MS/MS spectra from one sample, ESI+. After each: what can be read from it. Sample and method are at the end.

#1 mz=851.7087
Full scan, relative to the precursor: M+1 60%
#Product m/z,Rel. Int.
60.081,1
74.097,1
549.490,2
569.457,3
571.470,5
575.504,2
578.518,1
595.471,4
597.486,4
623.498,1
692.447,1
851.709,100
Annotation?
Likely formula C53H96O6 ([M+Na]+, ion C53H96NaO6+). Likely class: Glycerolipids. Estimated probability 0.95. tR 837 s. CE 22.5.
Assigned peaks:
- 851.709: precursor
- 623.498: C39H68NaO4+
- 595.471: C37H64NaO4+
- 569.457: C37H61O4+
- 549.490: C35H65O4+

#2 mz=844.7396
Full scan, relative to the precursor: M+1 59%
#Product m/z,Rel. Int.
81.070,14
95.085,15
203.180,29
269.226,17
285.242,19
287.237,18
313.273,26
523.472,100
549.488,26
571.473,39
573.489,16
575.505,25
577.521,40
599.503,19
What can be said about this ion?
[M+NH4]+ of TG 50:4, C53H94O6 (rule-based lipid annotation). tR 825 s. CE 22.5.
Assigned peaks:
- 599.503: C39H67O4+
- 577.521: C37H69O4+
- 575.505: C37H67O4+
- 573.489: C37H65O4+
- 571.473: C37H63O4+
- 549.488: C35H65O4+
- 523.472: C33H63O4+
- 313.273: C19H37O3+
- 287.237: C20H31O+
- 285.242: C17H33O3+
- 269.226: C20H29+
- 203.180: C15H23+
- 95.085: C7H11+
- 81.070: C6H9+

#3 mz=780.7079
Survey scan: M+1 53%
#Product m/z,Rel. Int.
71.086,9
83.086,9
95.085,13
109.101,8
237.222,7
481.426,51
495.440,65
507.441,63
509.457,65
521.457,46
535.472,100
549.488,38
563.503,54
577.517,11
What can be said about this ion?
[M+NH4]+ of TG 45:1, C48H90O6 (rule-based lipid annotation). tR 815 s. CE 22.5.
Assigned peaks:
- 577.517: C37H69O4+
- 563.503: C36H67O4+
- 549.488: C35H65O4+
- 535.472: C34H63O4+
- 521.457: C33H61O4+
- 509.457: C32H61O4+
- 507.441: C32H59O4+
- 495.440: C31H59O4+
- 481.426: C30H57O4+
- 237.222: C16H29O+
- 109.101: C8H13+
- 95.085: C7H11+
- 83.086: C6H11+
- 71.086: C5H11+

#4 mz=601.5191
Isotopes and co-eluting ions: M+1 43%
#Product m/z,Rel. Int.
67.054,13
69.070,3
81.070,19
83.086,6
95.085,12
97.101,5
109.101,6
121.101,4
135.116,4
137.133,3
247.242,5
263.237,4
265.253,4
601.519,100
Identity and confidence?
Composition C39H69O4+; not identified further. Likely class: Glycerolipids. Estimated probability 0.99. tR 803 s. CE 22.5.
Assigned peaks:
- 601.519: precursor
- 265.253: C18H33O+
- 263.237: C18H31O+
- 247.242: C18H31+
- 137.133: C10H17+
- 135.116: C10H15+
- 121.101: C9H13+
- 109.101: C8H13+
- 97.101: C7H13+
- 95.085: C7H11+
- 83.086: C6H11+
- 81.070: C6H9+
- 69.070: C5H9+
- 67.054: C5H7+

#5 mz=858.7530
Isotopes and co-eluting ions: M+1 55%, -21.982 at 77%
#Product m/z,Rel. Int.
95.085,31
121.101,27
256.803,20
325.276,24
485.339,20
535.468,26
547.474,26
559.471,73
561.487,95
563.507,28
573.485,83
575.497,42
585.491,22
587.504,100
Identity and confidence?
Composition C54H100NO6+; not identified further. Likely class: Glycerolipids. Estimated probability 1.00. tR 828 s. CE 22.5.
Assigned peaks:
- 587.504: C38H67O4+
- 585.491: C38H65O4+
- 573.485: C37H65O4+
- 563.507: C36H67O4+
- 561.487: C36H65O4+
- 559.471: C36H63O4+
- 547.474: C35H63O4+
- 325.276: C23H35N+•
- 121.101: C9H13+
- 95.085: C7H11+

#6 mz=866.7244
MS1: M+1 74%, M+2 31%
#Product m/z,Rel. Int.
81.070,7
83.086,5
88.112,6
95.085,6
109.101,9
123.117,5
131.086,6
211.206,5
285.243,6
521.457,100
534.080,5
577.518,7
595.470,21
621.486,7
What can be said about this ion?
triacylglycerol; TG 52:7; C55H92O6; [M+NH4]+. tR 781 s. CE 22.5.
Assigned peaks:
- 621.486: C41H65O4+
- 595.470: C39H63O4+
- 577.518: C37H69O4+
- 521.457: C33H61O4+
- 285.243: C17H33O3+
- 211.206: C14H27O+
- 131.086: C10H11+
- 123.117: C9H15+
- 109.101: C8H13+
- 95.085: C7H11+
- 88.112: C5H14N+
- 83.086: C6H11+
- 81.070: C6H9+

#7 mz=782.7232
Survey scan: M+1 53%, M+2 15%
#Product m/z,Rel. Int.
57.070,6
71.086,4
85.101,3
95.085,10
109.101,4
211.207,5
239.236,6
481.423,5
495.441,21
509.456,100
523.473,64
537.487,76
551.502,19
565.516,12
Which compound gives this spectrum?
[M+NH4]+ of TG 45:0, C48H92O6 (rule-based lipid annotation). tR 842 s. CE 22.5.
Assigned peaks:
- 565.516: C36H69O4+
- 551.502: C35H67O4+
- 537.487: C34H65O4+
- 523.473: C33H63O4+
- 509.456: C32H61O4+
- 495.441: C31H59O4+
- 481.423: C30H57O4+
- 239.236: C16H31O+
- 211.207: C14H27O+
- 109.101: C8H13+
- 95.085: C7H11+
- 57.070: C4H9+

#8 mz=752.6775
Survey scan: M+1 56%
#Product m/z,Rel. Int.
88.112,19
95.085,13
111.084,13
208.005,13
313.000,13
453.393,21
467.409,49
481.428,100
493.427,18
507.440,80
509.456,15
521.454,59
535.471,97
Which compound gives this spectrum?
Composition C46H90NO6+; not identified further. Likely class: Glycerolipids. Estimated probability 1.00. tR 781 s. CE 22.5.
Assigned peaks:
- 535.471: C34H63O4+
- 521.454: C33H61O4+
- 509.456: C32H61O4+
- 507.440: C32H59O4+
- 493.427: C31H57O4+
- 481.428: C30H57O4+
- 467.409: C29H55O4+
- 453.393: C28H53O4+
- 95.085: C7H11+

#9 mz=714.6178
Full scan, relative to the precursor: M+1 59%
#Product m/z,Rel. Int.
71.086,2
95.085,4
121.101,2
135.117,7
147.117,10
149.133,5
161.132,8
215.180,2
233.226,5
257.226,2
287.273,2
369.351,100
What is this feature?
Fragments are those of a cholesteryl ester. Mass fits CE 22:6, C49H76O2, as [M+NH4]+. tR 831 s. CE 22.5.
Assigned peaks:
- 369.351: C27H45+
- 233.226: C17H29+
- 161.132: C12H17+
- 149.133: C11H17+
- 147.117: C11H15+
- 135.117: C10H15+

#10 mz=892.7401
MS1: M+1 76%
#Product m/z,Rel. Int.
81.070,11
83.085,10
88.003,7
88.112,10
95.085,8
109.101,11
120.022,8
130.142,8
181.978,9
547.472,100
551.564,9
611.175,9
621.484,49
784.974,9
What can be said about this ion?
triacylglycerol; TG 54:8; C57H94O6; [M+NH4]+. tR 783 s. CE 22.5.
Assigned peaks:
- 547.472: C35H63O4+
- 109.101: C8H13+
- 95.085: C7H11+
- 88.112: C5H14N+
- 88.003: C2H2NO3+
- 83.085: C6H11+
- 81.070: C6H9+

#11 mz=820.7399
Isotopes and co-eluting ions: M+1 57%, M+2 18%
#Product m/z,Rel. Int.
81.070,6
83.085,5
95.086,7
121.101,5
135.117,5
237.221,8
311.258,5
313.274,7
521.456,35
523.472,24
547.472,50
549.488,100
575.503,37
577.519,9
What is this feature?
Level 3: TG 48:2 | C51H94O6 | [M+NH4]+. tR 834 s. CE 22.5.
Assigned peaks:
- 577.519: C37H69O4+
- 575.503: C37H67O4+
- 549.488: C35H65O4+
- 547.472: C35H63O4+
- 523.472: C33H63O4+
- 521.456: C33H61O4+
- 313.274: C19H37O3+
- 311.258: C19H35O3+
- 237.221: C16H29O+
- 135.117: C10H15+
- 121.101: C9H13+
- 95.086: C7H11+
- 83.085: C6H11+
- 81.070: C6H9+

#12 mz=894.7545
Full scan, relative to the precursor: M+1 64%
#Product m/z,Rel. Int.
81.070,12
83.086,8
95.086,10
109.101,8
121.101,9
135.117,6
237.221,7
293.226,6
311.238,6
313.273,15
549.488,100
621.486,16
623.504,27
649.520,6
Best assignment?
Level 3: TG 54:7 | C57H96O6 | [M+NH4]+. tR 817 s. CE 22.5.
Assigned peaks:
- 649.520: C43H69O4+
- 623.504: C41H67O4+
- 621.486: C41H65O4+
- 549.488: C35H65O4+
- 313.273: C19H37O3+
- 311.238: C22H31O+
- 293.226: C22H29+
- 237.221: C16H29O+
- 135.117: C10H15+
- 121.101: C9H13+
- 109.101: C8H13+
- 95.086: C7H11+
- 83.086: C6H11+
- 81.070: C6H9+

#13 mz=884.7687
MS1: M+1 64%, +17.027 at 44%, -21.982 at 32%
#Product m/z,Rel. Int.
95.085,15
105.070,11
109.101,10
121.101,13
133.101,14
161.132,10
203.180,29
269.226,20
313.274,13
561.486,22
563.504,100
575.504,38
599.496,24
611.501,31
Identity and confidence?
Likely formula C56H98O6 ([M+NH4]+, ion C56H102NO6+). Estimated probability 0.95. tR 838 s. CE 22.5.
Assigned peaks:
- 611.501: C40H67O4+
- 575.504: C37H67O4+
- 563.504: C36H67O4+
- 561.486: C36H65O4+
- 313.274: C19H37O3+
- 269.226: C20H29+
- 203.180: C15H23+
- 161.132: C12H17+
- 133.101: C10H13+
- 121.101: C9H13+
- 109.101: C8H13+
- 105.070: C8H9+
- 95.085: C7H11+

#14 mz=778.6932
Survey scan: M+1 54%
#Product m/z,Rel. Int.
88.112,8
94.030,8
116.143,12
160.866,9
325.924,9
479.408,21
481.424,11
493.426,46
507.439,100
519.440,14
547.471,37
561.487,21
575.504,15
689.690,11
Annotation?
Composition C48H92NO6+; not identified further. Likely class: Glycerolipids. Estimated probability 1.00. tR 784 s. CE 22.5.
Assigned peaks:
- 575.504: C37H67O4+
- 561.487: C36H65O4+
- 547.471: C35H63O4+
- 519.440: C33H59O4+
- 507.439: C32H59O4+
- 493.426: C31H57O4+
- 481.424: C30H57O4+
- 479.408: C30H55O4+

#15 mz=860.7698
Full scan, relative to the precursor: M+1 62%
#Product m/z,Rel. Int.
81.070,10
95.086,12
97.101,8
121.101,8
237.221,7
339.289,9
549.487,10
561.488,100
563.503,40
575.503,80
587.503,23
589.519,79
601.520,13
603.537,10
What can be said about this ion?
Lipid: TG 51:3 (C54H98O6, [M+NH4]+). tR 845 s. CE 22.5.
Assigned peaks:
- 603.537: C39H71O4+
- 601.520: C39H69O4+
- 589.519: C38H69O4+
- 587.503: C38H67O4+
- 575.503: C37H67O4+
- 563.503: C36H67O4+
- 561.488: C36H65O4+
- 549.487: C35H65O4+
- 339.289: C21H39O3+
- 237.221: C16H29O+
- 121.101: C9H13+
- 97.101: C7H13+
- 95.086: C7H11+
- 81.070: C6H9+

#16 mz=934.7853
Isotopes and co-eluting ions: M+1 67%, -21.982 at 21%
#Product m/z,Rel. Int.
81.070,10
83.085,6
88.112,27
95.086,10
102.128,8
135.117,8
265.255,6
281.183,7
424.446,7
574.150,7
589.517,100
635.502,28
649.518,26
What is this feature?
Composition C60H104NO6+; not identified further. Likely class: Glycerolipids. Estimated probability 0.98. tR 827 s. CE 22.5.
Assigned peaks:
- 649.518: C43H69O4+
- 635.502: C42H67O4+
- 589.517: C38H69O4+
- 135.117: C10H15+
- 95.086: C7H11+
- 83.085: C6H11+
- 81.070: C6H9+

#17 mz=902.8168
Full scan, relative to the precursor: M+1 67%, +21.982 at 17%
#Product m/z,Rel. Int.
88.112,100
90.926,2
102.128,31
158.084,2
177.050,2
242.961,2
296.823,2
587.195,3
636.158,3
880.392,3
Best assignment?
Composition C57H108NO6+; not identified further. Likely class: Glycerolipids. Estimated probability 0.99. tR 821 s. CE 22.5.

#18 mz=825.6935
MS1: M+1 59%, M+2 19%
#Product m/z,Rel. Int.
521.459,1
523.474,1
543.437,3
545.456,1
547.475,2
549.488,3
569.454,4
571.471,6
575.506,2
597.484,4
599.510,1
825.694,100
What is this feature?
Likely formula C51H94O6 ([M+Na]+, ion C51H94NaO6+). Likely class: Glycerolipids. Estimated probability 0.96. tR 834 s. CE 22.5.
Assigned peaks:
- 825.694: precursor
- 597.484: C37H66NaO4+
- 575.506: C37H67O4+
- 569.454: C35H62NaO4+
- 547.475: C35H63O4+
- 543.437: C33H60NaO4+
- 523.474: C33H63O4+
- 521.459: C33H61O4+

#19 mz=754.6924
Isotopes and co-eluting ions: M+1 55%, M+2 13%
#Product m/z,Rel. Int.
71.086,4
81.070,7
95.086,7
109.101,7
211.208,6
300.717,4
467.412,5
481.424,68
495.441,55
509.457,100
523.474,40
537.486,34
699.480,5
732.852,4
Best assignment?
triacylglycerol; TG 43:0; C46H88O6; [M+NH4]+. Only the total of carbons and double bonds is known. tR 807 s. CE 22.5.
Assigned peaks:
- 537.486: C34H65O4+
- 523.474: C33H63O4+
- 509.457: C32H61O4+
- 495.441: C31H59O4+
- 481.424: C30H57O4+
- 467.412: C29H55O4+
- 109.101: C8H13+
- 95.086: C7H11+
- 81.070: C6H9+
- 71.086: C5H11+

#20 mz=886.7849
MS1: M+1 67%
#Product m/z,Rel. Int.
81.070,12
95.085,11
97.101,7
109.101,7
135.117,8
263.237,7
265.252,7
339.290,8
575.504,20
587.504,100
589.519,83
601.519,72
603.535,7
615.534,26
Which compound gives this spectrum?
Lipid: TG 53:4 (C56H100O6, [M+NH4]+). tR 846 s. CE 22.5.
Assigned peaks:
- 615.534: C40H71O4+
- 603.535: C39H71O4+
- 601.519: C39H69O4+
- 589.519: C38H69O4+
- 587.504: C38H67O4+
- 575.504: C37H67O4+
- 339.290: C21H39O3+
- 265.252: C18H33O+
- 263.237: C18H31O+
- 135.117: C10H15+
- 109.101: C8H13+
- 97.101: C7H13+
- 95.085: C7H11+
- 81.070: C6H9+

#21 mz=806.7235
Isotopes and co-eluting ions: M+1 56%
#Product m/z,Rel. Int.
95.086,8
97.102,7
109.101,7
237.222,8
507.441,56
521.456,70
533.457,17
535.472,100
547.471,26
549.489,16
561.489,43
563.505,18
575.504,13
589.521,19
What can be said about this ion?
Level 3: TG 47:2 | C50H92O6 | [M+NH4]+. Sum composition; the individual chains are not resolved. tR 816 s. CE 22.5.
Assigned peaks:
- 589.521: C38H69O4+
- 575.504: C37H67O4+
- 563.505: C36H67O4+
- 561.489: C36H65O4+
- 549.489: C35H65O4+
- 547.471: C35H63O4+
- 535.472: C34H63O4+
- 533.457: C34H61O4+
- 521.456: C33H61O4+
- 507.441: C32H59O4+
- 237.222: C16H29O+
- 109.101: C8H13+
- 97.102: C7H13+
- 95.086: C7H11+

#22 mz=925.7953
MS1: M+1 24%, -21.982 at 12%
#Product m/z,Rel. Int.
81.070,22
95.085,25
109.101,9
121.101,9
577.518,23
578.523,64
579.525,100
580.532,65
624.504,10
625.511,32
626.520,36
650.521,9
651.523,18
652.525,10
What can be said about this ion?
Composition C58H105N2O6+; not identified further. This ion alone may not settle the call. Estimated probability 0.94. tR 839 s. CE 22.5.
Assigned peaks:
- 651.523: C42H69NO4+•
- 624.504: C36H68N2O6+•
- 580.532: C36H70NO4+
- 579.525: C39H67N2O+
- 121.101: C9H13+
- 109.101: C8H13+
- 95.085: C7H11+
- 81.070: C6H9+

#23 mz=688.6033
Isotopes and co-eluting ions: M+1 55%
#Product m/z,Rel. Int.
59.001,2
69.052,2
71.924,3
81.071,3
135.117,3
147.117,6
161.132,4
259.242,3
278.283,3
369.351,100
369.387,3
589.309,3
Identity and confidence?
cholesteryl ester; CE 20:5; C47H74O2; [M+NH4]+. tR 824 s. CE 22.5.
Assigned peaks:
- 369.351: C27H45+
- 147.117: C11H15+

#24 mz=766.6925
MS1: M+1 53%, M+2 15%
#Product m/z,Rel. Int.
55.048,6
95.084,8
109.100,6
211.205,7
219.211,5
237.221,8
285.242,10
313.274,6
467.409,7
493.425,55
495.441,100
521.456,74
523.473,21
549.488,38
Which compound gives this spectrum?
triacylglycerol; TG 44:1; C47H88O6; [M+NH4]+. Only the total of carbons and double bonds is known. tR 804 s. CE 22.5.
Assigned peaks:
- 549.488: C35H65O4+
- 523.473: C33H63O4+
- 521.456: C33H61O4+
- 495.441: C31H59O4+
- 493.425: C31H57O4+
- 467.409: C29H55O4+
- 313.274: C19H37O3+
- 285.242: C17H33O3+
- 237.221: C16H29O+
- 219.211: C16H27+
- 211.205: C14H27O+

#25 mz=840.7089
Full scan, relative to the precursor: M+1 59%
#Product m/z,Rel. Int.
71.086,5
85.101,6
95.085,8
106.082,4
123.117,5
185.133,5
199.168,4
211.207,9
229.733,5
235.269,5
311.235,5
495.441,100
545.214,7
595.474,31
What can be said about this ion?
Lipid: TG 50:6 (C53H90O6, [M+NH4]+). tR 779 s. CE 22.5.
Assigned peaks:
- 595.474: C39H63O4+
- 495.441: C31H59O4+
- 311.235: C22H31O+
- 185.133: C14H17+
- 123.117: C9H15+
- 95.085: C7H11+
- 85.101: C6H13+
- 71.086: C5H11+

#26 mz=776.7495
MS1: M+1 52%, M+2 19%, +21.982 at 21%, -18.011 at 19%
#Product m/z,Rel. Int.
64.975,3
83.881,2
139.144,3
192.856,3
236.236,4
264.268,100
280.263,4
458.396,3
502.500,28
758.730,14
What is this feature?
Likely formula C50H97NO4 ([M+H]+, ion C50H98NO4+). Estimated probability 0.98. tR 798 s. CE 22.5.
Assigned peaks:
- 502.500: C34H64NO+
- 280.263: C18H34NO+
- 264.268: C18H34N+
Possible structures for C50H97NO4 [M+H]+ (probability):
- CCCCCCCCCCCCCC=CC(O)C(COC(=O)CCCCCCCCCCCCCCC)NC(=O)CCCCCCCCCCCCCCC, p=46%
- CCCCCCCCCCCCCC=CC(O)C(CO)N(C(=O)CCCCCCCCCCCCCCC)C(=O)CCCCCCCCCCCCCCC, p=4%
- something else, p=50%

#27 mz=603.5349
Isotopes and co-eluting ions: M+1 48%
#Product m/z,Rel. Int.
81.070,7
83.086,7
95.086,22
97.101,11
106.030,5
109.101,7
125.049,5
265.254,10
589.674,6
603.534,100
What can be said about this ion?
Likely formula C39H72O5 ([M+H-H2O]+, ion C39H71O4+). Estimated probability 0.91. tR 824 s. CE 22.5.
Assigned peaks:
- 603.534: precursor
- 265.254: C18H33O+
- 109.101: C8H13+
- 97.101: C7H13+
- 95.086: C7H11+
- 83.086: C6H11+
- 81.070: C6H9+

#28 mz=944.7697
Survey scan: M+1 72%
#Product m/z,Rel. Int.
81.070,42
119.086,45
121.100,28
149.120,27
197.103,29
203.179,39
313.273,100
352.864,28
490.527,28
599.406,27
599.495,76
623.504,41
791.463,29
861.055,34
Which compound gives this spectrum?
Composition C61H102NO6+; not identified further. Likely class: Glycerolipids. Estimated probability 1.00. tR 808 s. CE 22.5.
Assigned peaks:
- 623.504: C41H67O4+
- 313.273: C19H37O3+
- 203.179: C15H23+
- 197.103: C7H17O6+
- 121.100: C9H13+
- 119.086: C9H11+
- 81.070: C6H9+

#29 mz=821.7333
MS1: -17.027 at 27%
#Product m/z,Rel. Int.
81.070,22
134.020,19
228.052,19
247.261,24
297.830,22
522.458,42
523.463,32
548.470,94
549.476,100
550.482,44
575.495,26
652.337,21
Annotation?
Composition C50H97N2O6+; not identified further. This ion alone may not settle the call. Estimated probability 0.98. tR 808 s. CE 22.5.
Assigned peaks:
- 549.476: C34H63NO4+•
- 548.470: C34H62NO4+
- 81.070: C6H9+

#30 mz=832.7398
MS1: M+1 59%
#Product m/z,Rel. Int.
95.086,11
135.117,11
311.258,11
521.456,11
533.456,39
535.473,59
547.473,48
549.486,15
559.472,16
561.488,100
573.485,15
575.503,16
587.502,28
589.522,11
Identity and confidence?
Lipid: TG 49:3 (C52H94O6, [M+NH4]+). tR 822 s. CE 22.5.
Assigned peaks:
- 589.522: C38H69O4+
- 587.502: C38H67O4+
- 575.503: C37H67O4+
- 573.485: C37H65O4+
- 561.488: C36H65O4+
- 559.472: C36H63O4+
- 549.486: C35H65O4+
- 547.473: C35H63O4+
- 535.473: C34H63O4+
- 533.456: C34H61O4+
- 521.456: C33H61O4+
- 311.258: C19H35O3+
- 135.117: C10H15+
- 95.086: C7H11+

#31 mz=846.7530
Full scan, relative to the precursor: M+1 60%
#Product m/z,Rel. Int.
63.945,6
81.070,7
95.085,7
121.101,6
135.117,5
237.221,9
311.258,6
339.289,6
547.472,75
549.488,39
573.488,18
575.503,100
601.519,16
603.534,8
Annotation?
Lipid: TG 50:3 (C53H96O6, [M+NH4]+). tR 833 s. CE 22.5.
Assigned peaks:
- 603.534: C39H71O4+
- 601.519: C39H69O4+
- 575.503: C37H67O4+
- 573.488: C37H65O4+
- 549.488: C35H65O4+
- 547.472: C35H63O4+
- 339.289: C21H39O3+
- 311.258: C19H35O3+
- 237.221: C16H29O+
- 135.117: C10H15+
- 121.101: C9H13+
- 95.085: C7H11+
- 81.070: C6H9+

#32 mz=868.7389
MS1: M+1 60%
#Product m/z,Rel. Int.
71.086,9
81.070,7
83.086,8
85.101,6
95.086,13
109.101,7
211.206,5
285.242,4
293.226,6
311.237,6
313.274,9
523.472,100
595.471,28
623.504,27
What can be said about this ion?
Level 3: TG 52:6 | C55H94O6 | [M+NH4]+. tR 815 s. CE 22.5.
Assigned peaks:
- 623.504: C41H67O4+
- 595.471: C39H63O4+
- 523.472: C33H63O4+
- 313.274: C19H37O3+
- 311.237: C22H31O+
- 293.226: C22H29+
- 211.206: C14H27O+
- 109.101: C8H13+
- 95.086: C7H11+
- 85.101: C6H13+
- 83.086: C6H11+
- 81.070: C6H9+
- 71.086: C5H11+

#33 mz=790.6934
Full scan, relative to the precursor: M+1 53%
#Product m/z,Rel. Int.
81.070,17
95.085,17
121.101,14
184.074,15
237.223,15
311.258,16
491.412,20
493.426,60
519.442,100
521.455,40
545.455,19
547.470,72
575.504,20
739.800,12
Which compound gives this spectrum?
Level 3: TG 46:3 | C49H88O6 | [M+NH4]+. tR 781 s. CE 22.5.
Assigned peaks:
- 575.504: C37H67O4+
- 547.470: C35H63O4+
- 545.455: C35H61O4+
- 521.455: C33H61O4+
- 519.442: C33H59O4+
- 493.426: C31H57O4+
- 491.412: C31H55O4+
- 311.258: C19H35O3+
- 121.101: C9H13+
- 95.085: C7H11+
- 81.070: C6H9+

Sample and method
Sample origin: Homo sapiens
Acquired on: Thermo Q Exactive Orbitrap
This injection: strain: HepG2; method: Reversed phase; Acquity CSH C18 (100 x 2.1mm, 1.7um); material: HepG2 cells; treatment: desaturase inhibitor; time: 24 h; variable: SDC_i
Dataset: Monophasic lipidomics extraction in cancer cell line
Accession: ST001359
